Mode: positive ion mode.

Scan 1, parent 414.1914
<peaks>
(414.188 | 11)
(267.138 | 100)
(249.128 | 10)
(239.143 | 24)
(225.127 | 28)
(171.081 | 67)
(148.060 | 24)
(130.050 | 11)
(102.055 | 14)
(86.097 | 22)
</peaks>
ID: Ion C23H28NO6+, likely [M+H]+ of C23H27NO6; structure open. Likely class: Carboxylic acids and derivatives. It comes off at 3.3 min.
Assigned peaks: 86.097: C5H12N+ | 102.055: C4H8NO2+ | 130.050: C5H8NO3+ | 148.060: C5H10NO4+ | 171.081: C12H11O+ | 225.127: C16H17O+ | 239.143: C17H19O+ | 249.128: C18H17O+ | 267.138: C18H19O2+ | 414.188: C23H28NO6+ precursor

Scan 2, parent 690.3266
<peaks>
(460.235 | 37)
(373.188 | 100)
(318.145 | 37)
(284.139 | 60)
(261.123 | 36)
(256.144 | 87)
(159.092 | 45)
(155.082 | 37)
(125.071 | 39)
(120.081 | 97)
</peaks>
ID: Ion C35H44N7O8+, likely [M+H]+ of C35H43N7O8; structure open. Likely class: Polypeptides. It comes off at 3.3 min.
Chance of each structure for C35H43N7O8 [M+H]+: CC(=O)NC(C)C(=O)NC(Cc1ccccc1)C(=O)NCC(=O)N1CCCC1C(=O)NC(Cc1c[nH]c2ccccc12)C(=O)NC(C)C(=O)O (in silico) (0.16) | not listed (0.84)
Assigned peaks: 120.081: C8H10N+ | 125.071: C6H9N2O+ | 155.082: C7H11N2O2+ | 159.092: C10H11N2+ | 256.144: C15H18N3O+ | 261.123: C14H17N2O3+ | 284.139: C16H18N3O2+

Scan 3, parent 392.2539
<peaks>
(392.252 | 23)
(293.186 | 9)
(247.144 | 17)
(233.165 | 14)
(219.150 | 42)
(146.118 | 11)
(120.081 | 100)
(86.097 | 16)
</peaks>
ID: Ion C21H34N3O4+, likely [M+H]+ of C21H33N3O4; structure open. Likely class: Polypeptides. It comes off at 3.4 min.
Assigned peaks: 86.097: C5H12N+ | 120.081: C8H10N+ | 146.118: C7H16NO2+ | 219.150: C13H19N2O+ | 233.165: C14H21N2O+ | 247.144: C14H19N2O2+ | 293.186: C16H25N2O3+ | 392.252: C21H34N3O4+ precursor

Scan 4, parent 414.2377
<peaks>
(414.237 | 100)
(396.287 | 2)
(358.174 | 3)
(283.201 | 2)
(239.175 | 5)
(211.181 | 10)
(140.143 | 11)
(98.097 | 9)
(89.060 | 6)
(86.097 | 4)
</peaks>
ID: Ion C21H33N3NaO4+, likely [M+Na]+ of C21H33N3O4; structure open. Likely class: Polypeptides. This ion alone may not settle the call. It comes off at 3.4 min.
Assigned peaks: 86.097: C5H12N+ | 98.097: C6H12N+ | 140.143: C9H18N+ | 211.181: C12H23N2O+ | 239.175: C13H23N2O2+ | 283.201: C15H27N2O3+ | 358.174: C17H25N3NaO4+ | 414.237: C21H33N3NaO4+ precursor

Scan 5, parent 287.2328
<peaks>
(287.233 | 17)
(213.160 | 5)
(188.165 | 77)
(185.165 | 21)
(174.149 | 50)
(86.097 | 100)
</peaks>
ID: Ion C15H31N2O3+, likely [M+H]+ of C15H30N2O3; structure open. Likely class: Carboxylic acids and derivatives. It comes off at 3.4 min.
Assigned peaks: 86.097: C5H12N+ | 174.149: C9H20NO2+ | 185.165: C10H21N2O+ | 188.165: C10H22NO2+ | 213.160: C11H21N2O2+ | 287.233: C15H31N2O3+ precursor

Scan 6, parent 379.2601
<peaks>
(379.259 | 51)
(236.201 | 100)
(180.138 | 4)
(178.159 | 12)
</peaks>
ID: Ion C21H35N2O4+, likely [M+H]+ of C21H34N2O4; structure open. It comes off at 3.4 min.
Assigned peaks: 178.159: C12H20N+ | 180.138: C11H18NO+ | 236.201: C15H26NO+ | 379.259: C21H35N2O4+ precursor

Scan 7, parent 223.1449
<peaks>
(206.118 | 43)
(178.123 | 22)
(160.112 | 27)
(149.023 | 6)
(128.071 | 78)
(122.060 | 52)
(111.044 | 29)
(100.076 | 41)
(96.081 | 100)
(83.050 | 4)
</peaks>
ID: Precursor ion composition C12H19N2O2+; no structure assigned. It comes off at 3.4 min.
Assigned peaks: 83.050: C5H7O+ | 96.081: C6H10N+ | 100.076: C5H10NO+ | 111.044: C6H7O2+ | 122.060: C7H8NO+ | 128.071: C6H10NO2+ | 160.112: C11H14N+ | 178.123: C11H16NO+ | 206.118: C12H16NO2+

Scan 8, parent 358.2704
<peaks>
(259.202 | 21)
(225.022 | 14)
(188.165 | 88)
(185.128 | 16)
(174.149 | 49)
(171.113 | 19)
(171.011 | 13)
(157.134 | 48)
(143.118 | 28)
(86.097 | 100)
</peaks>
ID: Ion C18H36N3O4+, likely [M+H]+ of C18H35N3O4; structure open. Likely class: Polypeptides. It comes off at 3.4 min.
Assigned peaks: 86.097: C5H12N+ | 143.118: C7H15N2O+ | 157.134: C8H17N2O+ | 171.113: C8H15N2O2+ | 174.149: C9H20NO2+ | 185.128: C9H17N2O2+ | 188.165: C10H22NO2+ | 259.202: C13H27N2O3+

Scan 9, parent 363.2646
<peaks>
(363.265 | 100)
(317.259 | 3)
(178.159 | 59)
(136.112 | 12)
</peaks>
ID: Ion formula C21H35N2O3+; adduct and structure open. It comes off at 3.5 min.
Assigned peaks: 136.112: C9H14N+ | 178.159: C12H20N+ | 317.259: C20H33N2O+ | 363.265: C21H35N2O3+ precursor

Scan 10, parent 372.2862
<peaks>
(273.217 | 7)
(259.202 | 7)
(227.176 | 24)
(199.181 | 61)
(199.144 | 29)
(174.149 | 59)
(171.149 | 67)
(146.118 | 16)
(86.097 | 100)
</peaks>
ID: Ion C19H38N3O4+, likely [M+H]+ of C19H37N3O4; structure open. It comes off at 3.5 min.
Assigned peaks: 86.097: C5H12N+ | 146.118: C7H16NO2+ | 171.149: C9H19N2O+ | 174.149: C9H20NO2+ | 199.144: C10H19N2O2+ | 199.181: C11H23N2O+ | 227.176: C12H23N2O2+ | 259.202: C13H27N2O3+ | 273.217: C14H29N2O3+

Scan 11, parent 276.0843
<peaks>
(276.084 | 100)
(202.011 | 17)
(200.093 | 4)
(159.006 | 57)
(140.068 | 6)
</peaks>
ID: Ion C12H15NNaO5+, likely [M+Na]+ of C12H15NO5; structure open. It comes off at 3.5 min.
Chance of each structure for C12H15NO5 [M+Na]+: 2-[(2,4-dihydroxybenzoyl)amino]-3-methylbutanoic acid, CC(C)C(NC(=O)c1ccc(O)cc1O)C(=O)O (0.13) | not listed (0.87)
Assigned peaks: 140.068: C5H11NNaO2+ | 159.006: C7H4NaO3+ | 202.011: C8H5NNaO4+ | 276.084: C12H15NNaO5+ precursor

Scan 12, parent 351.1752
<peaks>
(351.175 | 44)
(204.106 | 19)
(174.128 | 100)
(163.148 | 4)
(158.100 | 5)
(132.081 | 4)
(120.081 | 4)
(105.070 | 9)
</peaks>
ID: Ion formula C18H27N2O3S+; adduct and structure open. Likely class: Carboxylic acids and derivatives. It comes off at 3.5 min.
Assigned peaks: 105.070: C8H9+ | 120.081: C8H10N+ | 132.081: C9H10N+ | 158.100: C8H16NS+ | 163.148: C12H19+ | 174.128: C12H16N+ | 204.106: C9H18NO2S+ | 351.175: C18H27N2O3S+ precursor

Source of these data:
Sample origin: Amycolatopsis
Mass spectrometer: Q-Exactive
Study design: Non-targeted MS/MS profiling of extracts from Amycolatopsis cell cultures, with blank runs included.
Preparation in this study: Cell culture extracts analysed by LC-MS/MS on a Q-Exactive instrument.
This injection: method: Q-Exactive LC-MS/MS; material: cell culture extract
Data set: Amycolatopsis Extracts
Repository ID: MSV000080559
